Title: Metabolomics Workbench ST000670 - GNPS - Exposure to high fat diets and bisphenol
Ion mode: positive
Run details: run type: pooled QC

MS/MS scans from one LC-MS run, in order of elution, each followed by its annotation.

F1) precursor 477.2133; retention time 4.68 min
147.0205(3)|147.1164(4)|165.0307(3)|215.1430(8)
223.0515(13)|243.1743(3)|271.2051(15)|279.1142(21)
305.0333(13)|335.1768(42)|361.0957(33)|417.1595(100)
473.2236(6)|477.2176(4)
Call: Unassigned.

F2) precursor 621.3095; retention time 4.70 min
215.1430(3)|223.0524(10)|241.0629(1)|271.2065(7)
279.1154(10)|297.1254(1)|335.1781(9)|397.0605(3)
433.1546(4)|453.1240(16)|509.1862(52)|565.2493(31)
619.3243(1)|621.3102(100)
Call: Ion C33H51O7P2+, likely [M+H]+ of C33H50O7P2; structure open.
Assigned peaks: 215.1430: C15H19O+; 223.0524: C11H12O3P+; 271.2065: C19H27O+; 397.0605: C17H19O7P2+; 433.1546: C19H31O7P2+; 453.1240: C21H27O7P2+; 509.1862: C25H35O7P2+; 565.2493: C29H43O7P2+; 621.3102: C33H51O7P2+ precursor
Candidates for C33H50O7P2 [M+H]+, with the chance of each: 0.30 CC(C)(C)c1ccc(OP2OCC3(CO2)COP(=O)(Oc2ccc(C(C)(C)C)cc2C(C)(C)C)OC3)c(C(C)(C)C)c1; 0.04 CC(C)(C)c1ccc(OP2(=O)OCC3(CO2)COP(=O)(c2ccc(C(C)(C)C)cc2C(C)(C)C)OC3)c(C(C)(C)C)c1 (in silico); 0.66 not listed

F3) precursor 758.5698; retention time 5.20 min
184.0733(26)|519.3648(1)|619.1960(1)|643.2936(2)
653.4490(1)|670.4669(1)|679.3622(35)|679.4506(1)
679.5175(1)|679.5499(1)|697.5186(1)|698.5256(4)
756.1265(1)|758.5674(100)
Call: Lipid: PC 34:2 (C42H80NO8P, [M+H]+).
Assigned peaks: 184.0733: C5H15NO4P+; 698.5256: C40H75O7P+•; 758.5674: C42H81NO8P+ precursor
